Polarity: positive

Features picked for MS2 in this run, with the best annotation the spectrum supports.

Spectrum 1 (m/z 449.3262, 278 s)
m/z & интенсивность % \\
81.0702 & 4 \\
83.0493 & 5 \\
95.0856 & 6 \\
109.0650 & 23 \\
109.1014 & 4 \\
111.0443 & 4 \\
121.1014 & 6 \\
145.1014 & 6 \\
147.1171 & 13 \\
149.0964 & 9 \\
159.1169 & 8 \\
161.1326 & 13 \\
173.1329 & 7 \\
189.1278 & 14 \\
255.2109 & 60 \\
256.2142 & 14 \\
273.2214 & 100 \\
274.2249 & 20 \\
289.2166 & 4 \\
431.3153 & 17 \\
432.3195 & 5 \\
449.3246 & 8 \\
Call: C27H45O5+; most likely C27H44O5 as [M+H]+. No structure assigned.
Fragment ions: m/z 81.0702 C6H9+; m/z 83.0493 C5H7O+; m/z 95.0856 C7H11+; m/z 109.0650 C7H9O+; m/z 121.1014 C9H13+; m/z 145.1014 C11H13+; m/z 147.1171 C11H15+; m/z 149.0964 C10H13O+; m/z 159.1169 C12H15+; m/z 161.1326 C12H17+; m/z 173.1329 C13H17+; m/z 189.1278 C13H17O+; m/z 255.2109 C19H27+; m/z 273.2214 C19H29O+; m/z 289.2166 C19H29O2+; m/z 431.3153 C27H43O4+ loss of H2O; m/z 449.3246 C27H45O5+ (precursor)

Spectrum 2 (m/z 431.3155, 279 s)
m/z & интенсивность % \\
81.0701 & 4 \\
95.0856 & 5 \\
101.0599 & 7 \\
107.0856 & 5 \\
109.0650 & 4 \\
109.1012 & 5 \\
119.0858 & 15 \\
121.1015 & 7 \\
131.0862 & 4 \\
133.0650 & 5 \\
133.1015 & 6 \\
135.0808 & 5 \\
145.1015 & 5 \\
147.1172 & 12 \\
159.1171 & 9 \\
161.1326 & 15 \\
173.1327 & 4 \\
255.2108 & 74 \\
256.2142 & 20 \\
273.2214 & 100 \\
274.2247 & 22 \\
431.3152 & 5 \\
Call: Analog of Tigogenin (CC1CCC2(OC1)OC1CC3C4CCC5CC(O)CCC5(C)C4CCC3(C)C1C2C); mass difference +13.9793, +O -H2. 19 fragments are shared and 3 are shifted. That gives C27H42O4 ([M+H]+). The scaffold is a hypothesis. Co-elutes with 1, which gives this ion as a fragment: possibly formed in the source.
Fragment ions: m/z 81.0701 C6H9+; m/z 95.0856 C7H11+; m/z 107.0856 C8H11+; m/z 109.0650 C7H9O+; m/z 109.1012 C8H13+; m/z 119.0858 C9H11+; m/z 121.1015 C9H13+; m/z 131.0862 C10H11+; m/z 133.0650 C9H9O+; m/z 133.1015 C10H13+; m/z 135.0808 C9H11O+; m/z 145.1015 C11H13+; m/z 147.1172 C11H15+; m/z 159.1171 C12H15+; m/z 161.1326 C12H17+; m/z 173.1327 C13H17+; m/z 255.2108 C19H27+; m/z 273.2214 C19H29O+; m/z 431.3152 C27H43O4+ (precursor)

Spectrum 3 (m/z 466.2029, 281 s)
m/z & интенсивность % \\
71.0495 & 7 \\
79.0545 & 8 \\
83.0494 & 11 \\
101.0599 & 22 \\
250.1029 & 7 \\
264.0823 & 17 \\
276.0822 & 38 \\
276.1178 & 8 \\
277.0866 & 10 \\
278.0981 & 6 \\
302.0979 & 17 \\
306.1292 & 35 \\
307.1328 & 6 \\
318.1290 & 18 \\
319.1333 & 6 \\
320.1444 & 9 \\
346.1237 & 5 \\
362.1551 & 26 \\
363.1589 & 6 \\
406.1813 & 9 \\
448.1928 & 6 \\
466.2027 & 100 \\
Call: C27H29FNO5+; most likely C27H28FNO5 as [M+H]+. No structure assigned.
Fragment ions: m/z 71.0495 C4H7O+; m/z 83.0494 C5H7O+; m/z 101.0599 C5H9O2+; m/z 250.1029 C17H13FN+; m/z 264.0823 C17H11FNO+; m/z 276.0822 C18H11FNO+; m/z 276.1178 C19H15FN+; m/z 278.0981 C18H13FNO+; m/z 302.0979 C20H13FNO+; m/z 306.1292 C20H17FNO+; m/z 320.1444 C21H19FNO+; m/z 406.1813 C25H25FNO3+ loss of C2H4O2; m/z 448.1928 C27H27FNO4+ loss of H2O; m/z 466.2027 C27H29FNO5+ (precursor)
Ranked candidates: CC(C)c1c(C(=O)O)c(-c2ccccc2)c(-c2ccc(F)cc2)n1CCC1CC(O)CC(=O)O1 as [M+H]+: 0.08; CC(C)n1c(CCC2CC(O)CC(=O)O2)c(-c2ccc(F)cc2)c(-c2ccccc2)c1C(=O)O as [M+H]+: 0.07; CC(C)c1c2c(c(-c3ccc(F)cc3)n1CCC(O)CC(O)CC(=O)O)-c1ccccc1C2=O as [M+H]+ (in silico): 0.07; CC(C)c1c(C(=O)O)c(-c2ccccc2)c(-c2ccc(F)cc2)n1CCC(O)CC(O)CC(=O)O as [M+H-H2O]+: 0.04; none of these: 0.74

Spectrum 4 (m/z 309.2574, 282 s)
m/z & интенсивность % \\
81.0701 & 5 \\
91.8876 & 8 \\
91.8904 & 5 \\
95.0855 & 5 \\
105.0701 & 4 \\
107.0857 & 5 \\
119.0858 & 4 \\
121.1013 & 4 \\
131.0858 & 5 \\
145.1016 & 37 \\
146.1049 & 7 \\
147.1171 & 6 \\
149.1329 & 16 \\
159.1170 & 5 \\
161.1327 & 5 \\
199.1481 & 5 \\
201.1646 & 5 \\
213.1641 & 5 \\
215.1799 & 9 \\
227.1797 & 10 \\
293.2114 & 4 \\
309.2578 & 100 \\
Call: Composition C23H33+; not identified further. May be an in-source fragment.
Fragment ions: m/z 81.0701 C6H9+; m/z 95.0855 C7H11+; m/z 105.0701 C8H9+; m/z 107.0857 C8H11+; m/z 119.0858 C9H11+; m/z 121.1013 C9H13+; m/z 131.0858 C10H11+; m/z 145.1016 C11H13+; m/z 147.1171 C11H15+; m/z 149.1329 C11H17+; m/z 159.1170 C12H15+; m/z 161.1327 C12H17+; m/z 199.1481 C15H19+; m/z 201.1646 C15H21+; m/z 213.1641 C16H21+ loss of C7H12; m/z 215.1799 C16H23+ loss of C7H10; m/z 227.1797 C17H23+ loss of C6H10; m/z 309.2578 C23H33+ (precursor)

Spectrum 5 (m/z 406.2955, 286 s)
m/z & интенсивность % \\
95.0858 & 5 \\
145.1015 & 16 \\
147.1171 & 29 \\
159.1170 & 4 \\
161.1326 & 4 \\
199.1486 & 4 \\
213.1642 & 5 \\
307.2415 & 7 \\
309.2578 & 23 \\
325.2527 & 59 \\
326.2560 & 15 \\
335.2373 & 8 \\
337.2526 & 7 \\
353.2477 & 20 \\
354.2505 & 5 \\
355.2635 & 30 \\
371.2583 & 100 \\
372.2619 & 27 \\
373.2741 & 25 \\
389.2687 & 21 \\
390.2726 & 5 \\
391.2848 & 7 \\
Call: Composition C24H40NO4+; not identified further. Likely class: Steroids and steroid derivatives.
Fragment ions: m/z 95.0858 C7H11+; m/z 145.1015 C11H13+; m/z 147.1171 C11H15+; m/z 159.1170 C12H15+; m/z 199.1486 C15H19+; m/z 213.1642 C16H21+; m/z 307.2415 C23H31+ loss of CH9NO4; m/z 309.2578 C23H33+ loss of CH7NO4; m/z 325.2527 C23H33O+ loss of CH7NO3; m/z 335.2373 C24H31O+ loss of H9NO3; m/z 353.2477 C24H33O2+ loss of 2 H2O + NH3; m/z 371.2583 C24H35O3+ loss of H2O + NH3; m/z 389.2687 C24H37O4+ loss of NH3

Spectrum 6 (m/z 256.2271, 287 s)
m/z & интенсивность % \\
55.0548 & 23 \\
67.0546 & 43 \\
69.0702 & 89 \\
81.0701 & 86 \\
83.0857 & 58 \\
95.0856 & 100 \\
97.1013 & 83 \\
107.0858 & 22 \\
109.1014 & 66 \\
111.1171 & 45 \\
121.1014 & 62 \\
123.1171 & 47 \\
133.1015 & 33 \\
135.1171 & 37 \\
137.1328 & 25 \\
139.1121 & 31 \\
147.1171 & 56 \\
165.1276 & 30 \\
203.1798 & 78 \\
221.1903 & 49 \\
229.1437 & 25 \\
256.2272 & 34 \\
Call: Composition C15H30NO2+; not identified further.
Fragment ions: m/z 55.0548 C4H7+; m/z 67.0546 C5H7+; m/z 69.0702 C5H9+; m/z 81.0701 C6H9+; m/z 83.0857 C6H11+; m/z 95.0856 C7H11+; m/z 97.1013 C7H13+; m/z 107.0858 C8H11+; m/z 109.1014 C8H13+; m/z 111.1171 C8H15+; m/z 121.1014 C9H13+; m/z 123.1171 C9H15+; m/z 133.1015 C10H13+; m/z 135.1171 C10H15+; m/z 137.1328 C10H17+; m/z 139.1121 C9H15O+; m/z 203.1798 C15H23+ loss of 2 H2O + NH3; m/z 221.1903 C15H25O+ loss of H2O + NH3; m/z 256.2272 C15H30NO2+ (precursor)

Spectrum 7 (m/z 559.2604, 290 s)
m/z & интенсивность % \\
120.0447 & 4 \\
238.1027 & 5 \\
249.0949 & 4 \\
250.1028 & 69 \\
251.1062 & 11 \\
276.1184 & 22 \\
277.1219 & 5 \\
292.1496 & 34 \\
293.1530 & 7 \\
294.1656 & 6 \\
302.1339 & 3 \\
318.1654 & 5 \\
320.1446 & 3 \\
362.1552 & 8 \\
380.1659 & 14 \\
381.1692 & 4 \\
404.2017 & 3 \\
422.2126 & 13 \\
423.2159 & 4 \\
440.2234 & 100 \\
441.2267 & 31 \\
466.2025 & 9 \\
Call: C33H36FN2O5+; most likely C33H35FN2O5 as [M+H]+. No structure assigned.
Fragment ions: m/z 238.1027 C16H13FN+; m/z 250.1028 C17H13FN+; m/z 276.1184 C19H15FN+; m/z 292.1496 C20H19FN+; m/z 294.1656 C20H21FN+; m/z 318.1654 C22H21FN+

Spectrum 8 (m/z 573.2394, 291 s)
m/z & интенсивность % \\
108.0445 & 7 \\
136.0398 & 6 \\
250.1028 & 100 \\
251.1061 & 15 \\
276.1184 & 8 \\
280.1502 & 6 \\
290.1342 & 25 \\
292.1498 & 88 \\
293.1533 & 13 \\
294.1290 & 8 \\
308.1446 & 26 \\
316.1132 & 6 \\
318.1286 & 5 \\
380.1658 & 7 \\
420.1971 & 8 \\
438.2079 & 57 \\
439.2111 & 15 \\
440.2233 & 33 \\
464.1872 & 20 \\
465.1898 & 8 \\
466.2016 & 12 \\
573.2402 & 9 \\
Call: C33H34FN2O6+; most likely C33H33FN2O6 as [M+H]+. No structure assigned.
Fragment ions: m/z 108.0445 C6H6NO+; m/z 250.1028 C17H13FN+; m/z 276.1184 C19H15FN+; m/z 280.1502 C19H19FN+; m/z 290.1342 C20H17FN+; m/z 292.1498 C20H19FN+; m/z 573.2402 C33H34FN2O6+ (precursor)

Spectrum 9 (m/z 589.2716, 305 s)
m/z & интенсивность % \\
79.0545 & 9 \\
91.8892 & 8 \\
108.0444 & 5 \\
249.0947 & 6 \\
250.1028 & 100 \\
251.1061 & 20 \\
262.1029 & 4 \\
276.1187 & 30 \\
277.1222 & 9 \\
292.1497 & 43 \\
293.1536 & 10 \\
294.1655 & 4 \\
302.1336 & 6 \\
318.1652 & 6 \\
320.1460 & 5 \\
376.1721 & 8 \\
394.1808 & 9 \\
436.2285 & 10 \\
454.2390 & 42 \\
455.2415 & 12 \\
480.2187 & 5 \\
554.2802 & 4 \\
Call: C34H38FN2O6+; most likely C34H37FN2O6 as [M+H]+. No structure assigned.
Fragment ions: m/z 79.0545 C6H7+; m/z 108.0444 C6H6NO+; m/z 250.1028 C17H13FN+; m/z 262.1029 C18H13FN+; m/z 276.1187 C19H15FN+; m/z 292.1497 C20H19FN+; m/z 294.1655 C20H21FN+; m/z 302.1336 C21H17FN+; m/z 318.1652 C22H21FN+; m/z 320.1460 C21H19FNO+; m/z 376.1721 C24H23FNO2+
Ranked candidates for C34H37FN2O6 [M+H]+: COC(=O)CC(O)CC(O)CCn1c(-c2ccc(F)cc2)c(-c2ccccc2)c(C(=O)Nc2ccc(O)cc2)c1C(C)C (in silico): 0.06; COC(=O)CC(O)CC(O)CCn1c(-c2ccc(F)cc2)c(-c2ccccc2)c(C(=O)Nc2ccccc2O)c1C(C)C (in silico): 0.06; none of these: 0.88

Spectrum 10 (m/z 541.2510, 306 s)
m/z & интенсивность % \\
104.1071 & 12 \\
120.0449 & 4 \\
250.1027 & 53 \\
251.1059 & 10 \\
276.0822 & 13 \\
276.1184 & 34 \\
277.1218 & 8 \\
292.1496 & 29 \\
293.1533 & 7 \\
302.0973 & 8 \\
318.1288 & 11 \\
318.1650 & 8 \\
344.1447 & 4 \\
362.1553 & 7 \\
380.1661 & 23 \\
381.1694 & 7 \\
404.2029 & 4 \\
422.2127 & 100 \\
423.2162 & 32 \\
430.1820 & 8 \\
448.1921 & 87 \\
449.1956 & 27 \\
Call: Composition C33H34FN2O4+; not identified further.
Fragment ions: m/z 104.1071 C5H14NO+; m/z 250.1027 C17H13FN+; m/z 276.0822 C18H11FNO+; m/z 276.1184 C19H15FN+; m/z 292.1496 C20H19FN+; m/z 318.1650 C22H21FN+; m/z 404.2029 C26H27FNO2+

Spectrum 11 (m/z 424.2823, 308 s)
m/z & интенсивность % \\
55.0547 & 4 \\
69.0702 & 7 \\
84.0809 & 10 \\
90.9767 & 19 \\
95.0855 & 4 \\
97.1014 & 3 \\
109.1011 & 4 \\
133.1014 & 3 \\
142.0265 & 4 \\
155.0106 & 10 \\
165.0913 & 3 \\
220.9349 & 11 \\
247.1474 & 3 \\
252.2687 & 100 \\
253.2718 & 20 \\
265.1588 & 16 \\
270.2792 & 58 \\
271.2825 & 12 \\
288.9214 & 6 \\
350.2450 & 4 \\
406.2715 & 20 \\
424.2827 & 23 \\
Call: C20H43NO6P+; most likely C20H42NO6P as [M+H]+. No structure assigned. Likely class: Glycerophospholipids.
Fragment ions: m/z 55.0547 C4H7+; m/z 69.0702 C5H9+; m/z 84.0809 C5H10N+; m/z 142.0265 C2H9NO4P+; m/z 155.0106 C3H8O5P+; m/z 252.2687 C17H34N+; m/z 270.2792 C17H36NO+; m/z 350.2450 C17H37NO4P+ loss of C3H6O2; m/z 406.2715 C20H41NO5P+ loss of H2O; m/z 424.2827 C20H43NO6P+ (precursor)

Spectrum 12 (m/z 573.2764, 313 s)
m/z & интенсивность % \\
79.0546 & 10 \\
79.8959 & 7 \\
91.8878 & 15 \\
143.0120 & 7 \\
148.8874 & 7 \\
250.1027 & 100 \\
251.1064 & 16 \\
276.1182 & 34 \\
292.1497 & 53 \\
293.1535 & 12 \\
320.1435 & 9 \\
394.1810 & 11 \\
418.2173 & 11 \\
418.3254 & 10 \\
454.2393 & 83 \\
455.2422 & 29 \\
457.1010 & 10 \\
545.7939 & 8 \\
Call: C34H38FN2O5+; most likely C34H37FN2O5 as [M+H]+. No structure assigned.
Fragment ions: m/z 250.1027 C17H13FN+; m/z 276.1182 C19H15FN+; m/z 292.1497 C20H19FN+; m/z 320.1435 C24H18N+
Ranked candidates for C34H37FN2O5 [M+H]+: COC(=O)CC(O)CC(O)CCn1c(-c2ccc(F)cc2)c(-c2ccccc2)c(C(=O)Nc2ccccc2)c1C(C)C: 0.49; COC(CC(=O)O)CC(O)CCn1c(-c2ccc(F)cc2)c(-c2ccccc2)c(C(=O)Nc2ccccc2)c1C(C)C: 0.15; CC(C)c1c(C(=O)Nc2ccccc2)c(-c2ccccc2)c(-c2ccc(F)cc2)n1CCC(O)CC(CO)CC(=O)O: 0.03; none of these: 0.33

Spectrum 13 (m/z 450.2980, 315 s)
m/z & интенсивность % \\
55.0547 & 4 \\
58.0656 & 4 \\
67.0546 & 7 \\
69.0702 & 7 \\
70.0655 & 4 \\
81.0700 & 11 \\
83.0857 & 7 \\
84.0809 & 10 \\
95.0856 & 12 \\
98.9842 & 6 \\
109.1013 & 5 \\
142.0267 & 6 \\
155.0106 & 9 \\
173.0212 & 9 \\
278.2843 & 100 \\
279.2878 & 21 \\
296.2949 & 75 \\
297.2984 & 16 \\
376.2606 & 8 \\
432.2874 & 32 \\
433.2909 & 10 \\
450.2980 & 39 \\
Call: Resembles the [M+H]+ spectrum of LPE O-18:2 (m/z 464.3136); the precursor differs by -CH2. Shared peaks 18, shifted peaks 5. That gives C22H44NO6P ([M+H]+). Suggests one CH2 fewer (demethylated form or lower homolog). The scaffold is a hypothesis.
Fragment ions: m/z 67.0546 C5H7+; m/z 69.0702 C5H9+; m/z 70.0655 C4H8N+; m/z 81.0700 C6H9+; m/z 83.0857 C6H11+; m/z 84.0809 C5H10N+; m/z 95.0856 C7H11+; m/z 98.9842 H4O4P+; m/z 109.1013 C8H13+; m/z 142.0267 C2H9NO4P+; m/z 155.0106 C3H8O5P+; m/z 278.2843 C19H36N+; m/z 296.2949 C19H38NO+; m/z 376.2606 C19H39NO4P+ loss of C3H6O2; m/z 432.2874 C22H43NO5P+ loss of H2O; m/z 450.2980 C22H45NO6P+ (precursor)

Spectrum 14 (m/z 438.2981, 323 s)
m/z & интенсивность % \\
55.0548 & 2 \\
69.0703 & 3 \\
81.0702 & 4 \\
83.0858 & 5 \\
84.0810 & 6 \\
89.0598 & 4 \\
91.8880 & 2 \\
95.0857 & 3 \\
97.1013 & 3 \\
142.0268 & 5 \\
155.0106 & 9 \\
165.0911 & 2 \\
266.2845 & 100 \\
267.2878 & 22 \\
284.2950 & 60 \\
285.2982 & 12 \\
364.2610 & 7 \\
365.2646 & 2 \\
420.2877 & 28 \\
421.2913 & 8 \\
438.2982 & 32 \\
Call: [M+H]+ of C21H44NO6P. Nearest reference: LPE O-16:1; the fit is partial.
Fragment ions: m/z 81.0702 C6H9+; m/z 83.0858 C6H11+; m/z 84.0810 C5H10N+; m/z 95.0857 C7H11+; m/z 97.1013 C7H13+; m/z 142.0268 C2H9NO4P+; m/z 155.0106 C3H8O5P+; m/z 266.2845 C18H36N+; m/z 284.2950 C18H38NO+; m/z 364.2610 C18H39NO4P+ loss of C3H6O2; m/z 420.2877 C21H43NO5P+ loss of H2O; m/z 438.2982 C21H45NO6P+ (precursor)

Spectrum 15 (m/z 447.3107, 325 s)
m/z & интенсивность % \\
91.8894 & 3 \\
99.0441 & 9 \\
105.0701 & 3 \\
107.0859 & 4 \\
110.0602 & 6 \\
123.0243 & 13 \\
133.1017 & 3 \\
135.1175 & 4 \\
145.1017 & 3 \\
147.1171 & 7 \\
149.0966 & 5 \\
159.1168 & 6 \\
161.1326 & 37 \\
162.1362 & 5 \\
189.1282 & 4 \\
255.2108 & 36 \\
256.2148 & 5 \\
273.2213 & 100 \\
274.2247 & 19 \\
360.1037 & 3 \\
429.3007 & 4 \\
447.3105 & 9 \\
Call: Composition C27H43O5+; not identified further.
Fragment ions: m/z 99.0441 C5H7O2+; m/z 147.1171 C11H15+; m/z 149.0966 C10H13O+; m/z 159.1168 C12H15+; m/z 161.1326 C12H17+; m/z 255.2108 C19H27+; m/z 273.2213 C19H29O+; m/z 447.3105 C27H43O5+ (precursor)

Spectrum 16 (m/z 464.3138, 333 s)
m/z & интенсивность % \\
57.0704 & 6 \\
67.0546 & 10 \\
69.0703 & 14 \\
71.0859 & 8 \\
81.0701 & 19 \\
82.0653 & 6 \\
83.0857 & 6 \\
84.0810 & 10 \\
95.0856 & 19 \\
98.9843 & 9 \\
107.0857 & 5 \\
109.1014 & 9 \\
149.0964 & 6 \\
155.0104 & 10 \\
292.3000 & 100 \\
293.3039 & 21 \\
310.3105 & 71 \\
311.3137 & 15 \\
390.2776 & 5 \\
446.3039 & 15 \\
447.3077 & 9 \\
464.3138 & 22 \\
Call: C23H47NO6P+; most likely C23H46NO6P as [M+H]+. No structure assigned.
Fragment ions: m/z 57.0704 C4H9+; m/z 67.0546 C5H7+; m/z 69.0703 C5H9+; m/z 71.0859 C5H11+; m/z 81.0701 C6H9+; m/z 82.0653 C5H8N+; m/z 83.0857 C6H11+; m/z 84.0810 C5H10N+; m/z 95.0856 C7H11+; m/z 98.9843 H4O4P+; m/z 107.0857 C8H11+; m/z 109.1014 C8H13+; m/z 149.0964 C10H13O+; m/z 155.0104 C3H8O5P+; m/z 292.3000 C20H38N+; m/z 310.3105 C20H40NO+; m/z 390.2776 C20H41NO4P+ loss of C3H6O2; m/z 446.3039 C23H45NO5P+ loss of H2O; m/z 464.3138 C23H47NO6P+ (precursor)
Ranked candidates for C23H46NO6P [M+H]+: CCCCCC=CCC=CCCCCCCCCNCCOP(=O)(O)OCC(O)CO (in silico): 0.13; none of these: 0.87

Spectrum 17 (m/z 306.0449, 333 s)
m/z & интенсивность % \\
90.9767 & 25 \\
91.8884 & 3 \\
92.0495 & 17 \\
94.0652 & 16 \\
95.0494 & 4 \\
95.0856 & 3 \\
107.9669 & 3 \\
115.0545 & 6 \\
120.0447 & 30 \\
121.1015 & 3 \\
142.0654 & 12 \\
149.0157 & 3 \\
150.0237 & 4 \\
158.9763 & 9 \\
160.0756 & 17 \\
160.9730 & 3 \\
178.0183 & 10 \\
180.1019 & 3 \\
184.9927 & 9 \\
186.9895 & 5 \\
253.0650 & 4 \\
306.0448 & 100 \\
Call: C16H14Cl2NO+; most likely C16H13Cl2NO as [M+H]+. No structure assigned.
Fragment ions: m/z 92.0495 C6H6N+; m/z 94.0652 C6H8N+; m/z 95.0494 C6H7O+; m/z 95.0856 C7H11+; m/z 115.0545 C9H7+; m/z 120.0447 C7H6NO+; m/z 142.0654 C10H8N+; m/z 149.0157 C9H6Cl+; m/z 150.0237 C9H7Cl+•; m/z 158.9763 C7H5Cl2+; m/z 160.0756 C10H10NO+; m/z 184.9927 C9H7Cl2+; m/z 253.0650 C16H12ClN+•; m/z 306.0448 C16H14Cl2NO+ (precursor)

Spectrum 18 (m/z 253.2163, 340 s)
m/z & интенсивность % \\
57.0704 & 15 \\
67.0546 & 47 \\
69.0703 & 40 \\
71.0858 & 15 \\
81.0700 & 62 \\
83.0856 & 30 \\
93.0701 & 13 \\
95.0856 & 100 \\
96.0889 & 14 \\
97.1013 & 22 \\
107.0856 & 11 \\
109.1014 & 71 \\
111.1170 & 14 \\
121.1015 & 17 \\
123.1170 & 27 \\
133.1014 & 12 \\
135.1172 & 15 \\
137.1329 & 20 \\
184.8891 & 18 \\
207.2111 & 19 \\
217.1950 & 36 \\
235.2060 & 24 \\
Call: Composition C16H29O2+; not identified further.
Fragment ions: m/z 57.0704 C4H9+; m/z 67.0546 C5H7+; m/z 69.0703 C5H9+; m/z 71.0858 C5H11+; m/z 81.0700 C6H9+; m/z 83.0856 C6H11+; m/z 93.0701 C7H9+; m/z 95.0856 C7H11+; m/z 97.1013 C7H13+; m/z 107.0856 C8H11+; m/z 109.1014 C8H13+; m/z 111.1170 C8H15+; m/z 121.1015 C9H13+; m/z 123.1170 C9H15+; m/z 133.1014 C10H13+; m/z 135.1172 C10H15+; m/z 137.1329 C10H17+; m/z 207.2111 C15H27+ loss of CH2O2; m/z 217.1950 C16H25+ loss of 2 H2O; m/z 235.2060 C16H27O+ loss of H2O

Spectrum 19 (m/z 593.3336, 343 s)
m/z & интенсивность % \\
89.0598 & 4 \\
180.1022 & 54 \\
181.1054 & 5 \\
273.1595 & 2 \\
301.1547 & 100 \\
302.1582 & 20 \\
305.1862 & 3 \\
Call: Composition C33H45N4O6+; not identified further. Likely class: Tetrapyrroles and derivatives.
Fragment ions: m/z 180.1022 C10H14NO2+; m/z 301.1547 C17H21N2O3+

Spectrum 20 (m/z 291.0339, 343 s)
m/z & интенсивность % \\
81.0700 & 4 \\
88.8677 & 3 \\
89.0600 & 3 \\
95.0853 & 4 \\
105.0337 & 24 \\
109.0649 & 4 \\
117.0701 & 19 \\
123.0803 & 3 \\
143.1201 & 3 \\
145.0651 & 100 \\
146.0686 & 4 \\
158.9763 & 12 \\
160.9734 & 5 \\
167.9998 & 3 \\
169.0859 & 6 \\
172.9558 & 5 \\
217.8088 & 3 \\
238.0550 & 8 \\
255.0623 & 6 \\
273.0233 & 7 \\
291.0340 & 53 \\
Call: C16H13Cl2O+; most likely C16H12Cl2O as [M+H]+. No structure assigned.
Fragment ions: m/z 81.0700 C6H9+; m/z 105.0337 C7H5O+; m/z 117.0701 C9H9+; m/z 145.0651 C10H9O+; m/z 158.9763 C7H5Cl2+; m/z 172.9558 C7H3Cl2O+; m/z 273.0233 C16H11Cl2+ loss of H2O; m/z 291.0340 C16H13Cl2O+ (precursor)
Ranked candidates for C16H12Cl2O [M+H]+: 4-(3,4-dichlorophenyl)-3,4-dihydro-2H-naphthalen-1-one, O=C1CCC(c2ccc(Cl)c(Cl)c2)c2ccccc21: 0.49; 4-(2,4-dichlorophenyl)-3,4-dihydro-2H-naphthalen-1-one, O=C1CCC(c2ccc(Cl)cc2Cl)c2ccccc21: 0.08; 4-(2,3-dichlorophenyl)-3,4-dihydro-2H-naphthalen-1-one, O=C1CCC(c2cccc(Cl)c2Cl)c2ccccc21: 0.03; none of these: 0.40

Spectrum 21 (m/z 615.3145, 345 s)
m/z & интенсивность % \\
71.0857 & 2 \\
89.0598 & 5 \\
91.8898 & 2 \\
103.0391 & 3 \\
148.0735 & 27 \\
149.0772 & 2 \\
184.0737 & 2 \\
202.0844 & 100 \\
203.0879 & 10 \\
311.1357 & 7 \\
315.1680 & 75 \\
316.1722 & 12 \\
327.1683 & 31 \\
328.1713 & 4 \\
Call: C33H44N4NaO6+; most likely C33H44N4O6 as [M+Na]+. No structure assigned.
Fragment ions: m/z 148.0735 C7H11NNaO+; m/z 202.0844 C10H13NNaO2+; m/z 311.1357 C13H19N4O5+; m/z 315.1680 C16H24N2NaO3+; m/z 327.1683 C17H24N2NaO3+
Ranked candidates for C33H44N4O6 [M+Na]+: C=CC1=C(C)C(Cc2[nH]c(CC3=C(CCC(=O)O)C(C)C(=CC4NC(=O)C(C)C4CC)N3)c(CCC(=O)O)c2C)NC1=O: 0.14; none of these: 0.86

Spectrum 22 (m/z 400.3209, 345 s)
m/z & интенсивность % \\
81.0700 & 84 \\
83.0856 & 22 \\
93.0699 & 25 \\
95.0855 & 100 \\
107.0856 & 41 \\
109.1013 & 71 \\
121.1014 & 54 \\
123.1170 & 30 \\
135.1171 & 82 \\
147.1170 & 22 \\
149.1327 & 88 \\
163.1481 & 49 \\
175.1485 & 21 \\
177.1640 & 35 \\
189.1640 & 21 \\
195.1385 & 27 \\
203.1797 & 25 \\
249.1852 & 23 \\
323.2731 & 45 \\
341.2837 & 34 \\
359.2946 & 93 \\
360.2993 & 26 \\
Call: Composition C26H42NO2+; not identified further. Likely class: Steroids and steroid derivatives.
Fragment ions: m/z 81.0700 C6H9+; m/z 83.0856 C6H11+; m/z 93.0699 C7H9+; m/z 95.0855 C7H11+; m/z 107.0856 C8H11+; m/z 109.1013 C8H13+; m/z 121.1014 C9H13+; m/z 123.1170 C9H15+; m/z 135.1171 C10H15+; m/z 147.1170 C11H15+; m/z 149.1327 C11H17+; m/z 163.1481 C12H19+; m/z 175.1485 C13H19+; m/z 177.1640 C13H21+; m/z 189.1640 C14H21+; m/z 195.1385 C12H19O2+; m/z 203.1797 C15H23+; m/z 249.1852 C16H25O2+; m/z 323.2731 C24H35+ loss of C2H7NO2; m/z 341.2837 C24H37O+ loss of C2H5NO; m/z 359.2946 C24H39O2+ loss of C2H3N

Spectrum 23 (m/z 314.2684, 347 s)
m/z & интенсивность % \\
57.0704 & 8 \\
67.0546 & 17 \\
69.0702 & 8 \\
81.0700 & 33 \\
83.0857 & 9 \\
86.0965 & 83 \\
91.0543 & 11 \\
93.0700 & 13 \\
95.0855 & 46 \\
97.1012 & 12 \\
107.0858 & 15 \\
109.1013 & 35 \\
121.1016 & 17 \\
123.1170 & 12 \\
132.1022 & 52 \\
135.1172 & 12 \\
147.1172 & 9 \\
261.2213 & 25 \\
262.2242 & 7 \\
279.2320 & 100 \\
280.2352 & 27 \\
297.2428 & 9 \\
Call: Composition C18H36NO3+; not identified further.
Fragment ions: m/z 57.0704 C4H9+; m/z 67.0546 C5H7+; m/z 69.0702 C5H9+; m/z 81.0700 C6H9+; m/z 83.0857 C6H11+; m/z 91.0543 C7H7+; m/z 93.0700 C7H9+; m/z 95.0855 C7H11+; m/z 97.1012 C7H13+; m/z 107.0858 C8H11+; m/z 109.1013 C8H13+; m/z 121.1016 C9H13+; m/z 123.1170 C9H15+; m/z 135.1172 C10H15+; m/z 147.1172 C11H15+; m/z 261.2213 C18H29O+ loss of 2 H2O + NH3; m/z 279.2320 C18H31O2+ loss of H2O + NH3; m/z 297.2428 C18H33O3+ loss of NH3

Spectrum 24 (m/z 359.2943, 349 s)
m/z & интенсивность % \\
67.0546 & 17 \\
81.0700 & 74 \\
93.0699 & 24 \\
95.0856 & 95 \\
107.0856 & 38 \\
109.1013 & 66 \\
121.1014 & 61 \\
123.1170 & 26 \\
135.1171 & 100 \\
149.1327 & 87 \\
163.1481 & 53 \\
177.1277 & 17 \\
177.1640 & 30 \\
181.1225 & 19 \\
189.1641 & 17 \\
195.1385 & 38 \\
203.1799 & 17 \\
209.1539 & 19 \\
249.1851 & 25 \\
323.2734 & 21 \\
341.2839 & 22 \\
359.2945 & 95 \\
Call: Composition C24H39O2+; not identified further.
Fragment ions: m/z 67.0546 C5H7+; m/z 81.0700 C6H9+; m/z 93.0699 C7H9+; m/z 95.0856 C7H11+; m/z 107.0856 C8H11+; m/z 109.1013 C8H13+; m/z 121.1014 C9H13+; m/z 123.1170 C9H15+; m/z 135.1171 C10H15+; m/z 149.1327 C11H17+; m/z 163.1481 C12H19+; m/z 177.1277 C12H17O+; m/z 177.1640 C13H21+; m/z 181.1225 C11H17O2+; m/z 189.1641 C14H21+; m/z 195.1385 C12H19O2+; m/z 203.1799 C15H23+; m/z 209.1539 C13H21O2+; m/z 249.1851 C16H25O2+; m/z 323.2734 C24H35+ loss of 2 H2O; m/z 341.2839 C24H37O+ loss of H2O; m/z 359.2945 C24H39O2+ (precursor)

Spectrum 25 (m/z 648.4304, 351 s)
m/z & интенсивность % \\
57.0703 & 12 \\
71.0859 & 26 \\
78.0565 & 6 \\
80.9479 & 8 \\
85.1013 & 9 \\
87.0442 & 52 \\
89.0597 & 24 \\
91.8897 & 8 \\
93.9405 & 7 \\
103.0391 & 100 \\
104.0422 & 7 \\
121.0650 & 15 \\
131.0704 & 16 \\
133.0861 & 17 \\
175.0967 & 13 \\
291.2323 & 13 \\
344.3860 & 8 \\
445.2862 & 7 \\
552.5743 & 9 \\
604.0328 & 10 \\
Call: C33H62NO11+; most likely C33H58O11 as [M+NH4]+. No structure assigned.
Fragment ions: m/z 57.0703 C4H9+; m/z 71.0859 C5H11+; m/z 85.1013 C6H13+; m/z 87.0442 C4H7O2+; m/z 89.0597 C4H9O2+; m/z 103.0391 C4H7O3+; m/z 121.0650 C8H9O+; m/z 131.0704 C6H11O3+; m/z 133.0861 C6H13O3+; m/z 175.0967 C8H15O4+; m/z 291.2323 C19H31O2+
Ranked candidates for C33H58O11 [M+NH4]+: CCCCCCCCCc1ccc(OCCOCCOCCOCCOCCOCCOCCOCCOCC(=O)O)cc1 (in silico): 0.11; CCC(C)CCC(CC)c1ccc(OCCOCCOCCOCCOCCOCCOCCOCCOCC(=O)O)cc1: 0.05; none of these: 0.84
